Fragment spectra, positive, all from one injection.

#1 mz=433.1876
DOMINANT, over 33%: 314.1286,332.1398. INTERMEDIATE, 8 to 33%: 120.0797 [C8H10N+],231.0551,271.0876 [C15H12FN2O2+],289.0955 [C18H13N2O2+],315.1330,333.1415,415.1780 [C21H24FN4O4+],433.1842 [precursor]. MINOR, up to 8%: 110.0703 [C5H8N3+],130.0619,136.0779,159.0914,201.1222 [C9H17N2O3+],288.1477 [C19H18N3+],294.1206,316.1347.
Assignment: Likely formula C21H25FN4O5 ([M+H]+, ion C21H26FN4O5+). Confidence 0.90. Retention 3.2 min.
Chance of each structure for C21H25FN4O5 [M+H]+: CC(O)C(NC(=O)c1cn(C2CC2)c2cc(N3CCNCC3)c(F)cc2c1=O)C(=O)O (in silico) 18%; other 82%

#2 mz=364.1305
DOMINANT, over 33%: 346.1200 [C17H17FN3O4+],364.1305 [precursor]. INTERMEDIATE, 8 to 33%: 190.0531 [C10H7FN2O+•],217.0401,218.0478,347.1228. MINOR, up to 8%: 231.0565,236.0588,245.0710,271.0893,282.1227,288.1140 [C15H15FN3O2+],289.1010,306.1245 [C15H17FN3O3+],326.1125,344.1236.
Assignment: Likely formula C17H18FN3O5 ([M+H]+, ion C17H19FN3O5+). Confidence 0.98. Retention 3.3 min.

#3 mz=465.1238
DOMINANT, over 33%: 326.0924,344.1033,447.1133 [C18H14F3N8O3+],465.1228 [precursor]. INTERMEDIATE, 8 to 33%: 120.0813,136.0758,159.0923 [C7H12FN2O+],170.0558,256.0510,257.0695,258.0721,275.0797,327.0938,345.1097,360.0804 [C15H9F3N7O+],378.0928,448.1151,449.1169.
Assignment: Formula C18H15F3N8O4 ([M+H]+), rings plus double bonds: 14. No structure assigned. Retention 3.7 min.

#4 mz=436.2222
DOMINANT, over 33%: 265.0864 [C17H13O3+],291.0644 [C18H11O4+],348.1230 [C21H18NO4+],419.1969 [C25H27N2O4+],436.2228 [precursor]. INTERMEDIATE, 8 to 33%: 120.0797 [C8H10N+],129.1023 [C6H13N2O+],136.0739,145.0283 [C9H5O2+],146.0357 [C9H6O2+•],180.1039,203.0926 [C12H13NO2+•],290.0822,292.0690,293.0782 [C16H11N3O3+•],347.1364 [C21H19N2O3+],349.1264,362.1399.
Assignment: Likely formula C25H29N3O4 ([M+H]+, ion C25H30N3O4+). Confidence 0.93. Retention 3.7 min.
Chance of each structure for C25H29N3O4 [M+H]+: Cadabicine, O=C1C=Cc2ccc(O)c(c2)Oc2ccc(cc2)C=CC(=O)NCCCNCCCCN1 28%; O=C1C=Cc2ccc(cc2)Oc2cc(ccc2O)C=CC(=O)NCCCNCCCCN1 (in silico) 8%; other 64%

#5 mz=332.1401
DOMINANT, over 33%: 204.0687 [C11H9FN2O+•],245.1075,288.1497 [C16H19FN3O+],314.1292 [C17H17FN3O2+],332.1389 [precursor]. INTERMEDIATE, 8 to 33%: 191.0607 [C10H8FN2O+],203.0614 [C11H8FN2O+],205.0754,231.0560 [C12H8FN2O2+],231.0929 [C13H12FN2O+],246.1102,268.1442,289.1506. MINOR, up to 8%: 176.0728,189.0461 [C10H6FN2O+],219.0913,232.0562,315.1332.
Assignment: Likely formula C17H18FN3O3 ([M+H]+, ion C17H19FN3O3+). Confidence 0.99. Retention 3.8 min.

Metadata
Organisms in the study include: Homo sapiens, Rattus norvegicus
Mass spectrometer: maXis
Preparation in this study: Stool extracts, C18 reversed-phase UHPLC, Bruker maXis Impact QTOF, positive polarity LC-MS/MS.
This injection: method: C18 RP-UHPLC, positive mode, Bruker maXis Impact; material: stool
Project: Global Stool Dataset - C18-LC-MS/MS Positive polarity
